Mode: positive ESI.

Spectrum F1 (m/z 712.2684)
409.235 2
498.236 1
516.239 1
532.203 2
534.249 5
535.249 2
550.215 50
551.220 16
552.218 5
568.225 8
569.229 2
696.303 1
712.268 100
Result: Not annotated. Elutes at 4.1 min.

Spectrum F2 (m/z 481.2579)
85.029 43 C4H5O2+
126.022 49 C2H8NO3S+
144.102 16 C7H14NO2+
149.132 22 C11H17+
150.136 3
159.116 4
166.159 4
167.143 22 C11H19O+
195.138 4 C12H19O2+
212.164 5 C12H22NO2+
213.149 16 C12H21O3+
231.158 25
269.175 17 C15H25O4+
297.169 11 C16H25O5+
302.142 20 C14H24NO4S+
315.179 5 C20H27OS+
320.153 11 C14H26NO5S+
355.260 14 C19H35N2O4+
356.243 100 C19H34NO5+
357.246 23
358.247 3
481.257 83 C21H41N2O8S+ precursor
Result: C21H41N2O8S+; most likely C21H40N2O8S as [M+H]+. No structure assigned. Class: Fatty Acyls. Elutes at 3.8 min.
Structure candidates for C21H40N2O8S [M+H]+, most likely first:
  C[N+](C)(C)CC(CC(=O)[O-])OC(=O)CCCCCCCCCCC(=O)NCCS(=O)(=O)O (in silico) (0.22)
  something else (0.78)

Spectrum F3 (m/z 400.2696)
85.029 28 C4H5O2+
91.054 10 C7H7+
93.070 18 C7H9+
95.085 20 C7H11+
105.070 16 C8H9+
119.086 21 C9H11+
121.100 13
133.103 12
135.115 14
144.103 22 C7H14NO2+
159.117 10 C12H15+
161.132 50 C12H17+
163.147 18 C12H19+
232.120 47
255.065 55
274.040 17
283.043 18
293.013 18
311.023 20
329.034 32
398.251 20
400.271 100 C21H38NO6+ precursor
Result: [M+H]+ of CAR 14:2;O2, C21H37NO6 (rule-based lipid annotation). The places of the oxygens and of any double bond are not determined. Elutes at 4.1 min.

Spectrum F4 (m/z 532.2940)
126.022 29 C2H8NO3S+
157.102 9 C12H13+
159.092 8
183.117 9 C14H15+
197.134 9
199.148 12 C15H19+
208.064 17 C7H14NO4S+
209.133 21 C16H17+
211.147 12
225.164 14 C17H21+
227.144 35 C16H19O+
235.148 13 C18H19+
253.159 19 C18H21O+
317.227 41 C24H29+
318.230 10
335.237 100 C24H31O+
336.241 23
353.251 10 C21H37O2S+
460.253 70 C26H38NO4S+ loss of H8O4
461.255 23
462.255 8
478.262 19 C26H40NO5S+ loss of 3 H2O
Result: C26H46NO8S+; most likely C26H45NO8S as [M+H]+. No structure assigned. Class: Steroids and steroid derivatives. Elutes at 3.8 min.
Structure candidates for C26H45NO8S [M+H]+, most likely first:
  CC(CCC(=O)NCCS(=O)(=O)O)C1CCC2(O)C3C(O)CC4CC(O)CC(O)C4(C)C3CCC12C (0.04)
  CC(CCC(=O)NCCS(=O)(=O)O)C1CCC2C3C(O)C(O)C4CC(O)CCC4(C)C3CC(O)C12C (in silico) (0.03)
  CC(CCC(=O)NCCS(=O)(=O)O)C1CCC2C3C(O)CC4CC(O)CC(O)C4(C)C3CC(O)C12C (in silico) (0.03)
  something else (0.90)

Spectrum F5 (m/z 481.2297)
70.067 8
86.097 30 C5H12N+
116.069 7
120.081 26 C8H10N+
136.077 11 C8H10NO+
147.118 9 C11H15+
155.117 10
160.043 23
166.087 70 C9H12NO2+
167.090 7
184.097 8 C9H14NO3+
193.122 7 C12H17O2+
201.124 100 C9H17N2O3+
202.127 16
207.113 18 C11H15N2O2+
229.120 31
230.117 10 C14H16NO2+
253.119 45 C12H17N2O4+
316.150 7 C13H22N3O6+
349.088 7
354.228 13 C19H32NO5+
479.245 11
Result: C22H33N4O8+; most likely C22H32N4O8 as [M+H]+. No structure assigned. Class: Polypeptides. Elutes at 3.6 min.
Structure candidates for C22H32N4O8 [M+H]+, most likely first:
  CC(C)CC(NC(=O)C(N)CC(=O)O)C(=O)NC(CO)C(=O)NC(Cc1ccccc1)C(=O)O (in silico) (0.08)
  CCC(C)C(NC(=O)C(N)CC(=O)O)C(=O)NC(CO)C(=O)NC(Cc1ccccc1)C(=O)O (in silico) (0.06)
  something else (0.86)

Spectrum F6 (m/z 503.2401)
86.096 8 C5H12N+
110.072 4
120.081 6 C8H10N+
129.104 4
136.077 3
144.104 7
148.004 100 C2H7NNaO3S+
155.082 3
159.091 4
166.015 3
213.122 5 C8H18N2NaO3+
234.145 8
278.171 4
318.166 4
319.151 21
320.158 4
342.134 10
374.163 7
444.168 18 C18H31NNaO8S+ loss of C3H9N
445.171 8
446.161 3
503.236 38 C21H40N2NaO8S+ precursor
Result: C21H40N2NaO8S+; most likely C21H40N2O8S as [M+Na]+. No structure assigned. Class: Fatty Acyls. Elutes at 3.8 min.
Structure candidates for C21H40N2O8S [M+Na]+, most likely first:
  C[N+](C)(C)CC(CC(=O)[O-])OC(=O)CCCCCCCCCCC(=O)NCCS(=O)(=O)O (in silico) (0.22)
  something else (0.78)

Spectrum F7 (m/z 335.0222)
137.024 4 C7H5O3+
199.076 10 C13H11O2+
227.071 6 C14H11O3+
237.055 2
255.066 100 C15H11O4+ loss of SO3
256.069 15
Result: Composition C15H11O7S+; not identified further. Class: Isoflavonoids. Elutes at 3.7 min.

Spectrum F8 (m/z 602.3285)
84.044 13 C4H6NO+
101.072 66 C4H9N2O+
132.081 9 C9H10N+
143.118 90 C7H15N2O+
159.092 34 C10H11N2+
171.113 63 C8H15N2O2+
188.141 12
269.140 16 C15H17N4O+
270.125 31 C15H16N3O2+
271.177 12 C12H23N4O3+
287.143 66 C21H19O+
288.143 12 C11H20N4O5+•
297.133 10 C15H21O6+
298.119 20 C16H16N3O3+
299.171 100 C13H23N4O4+
300.174 14
304.165 30 C16H22N3O3+
315.145 11
414.213 26 C21H28N5O4+
415.210 11 C20H27N6O4+
457.255 10 C23H33N6O4+
485.251 20 C24H33N6O5+
Result: C29H44N7O7+; most likely C29H43N7O7 as [M+H]+. No structure assigned. Elutes at 3.8 min.
Structure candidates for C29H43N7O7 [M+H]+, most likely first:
  CC(C)CC(NC(=O)CN)C(=O)NC(CCC(N)=O)C(=O)NC(Cc1c[nH]c2ccccc12)C(=O)NC(C(=O)O)C(C)C (in silico) (0.07)
  CCC(C)C(NC(=O)CN)C(=O)NC(CCC(N)=O)C(=O)NC(Cc1c[nH]c2ccccc12)C(=O)NC(C(=O)O)C(C)C (in silico) (0.05)
  something else (0.88)

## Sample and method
Organism or sample type: Acinonyx jubatus
Acquired on: maXis
Study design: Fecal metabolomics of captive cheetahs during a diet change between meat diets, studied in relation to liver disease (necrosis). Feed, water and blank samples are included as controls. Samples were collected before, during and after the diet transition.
Method: C18 positive ESI maXis
Treatment: original diet (Special Beef)
Material: feces
Health: healthy
Data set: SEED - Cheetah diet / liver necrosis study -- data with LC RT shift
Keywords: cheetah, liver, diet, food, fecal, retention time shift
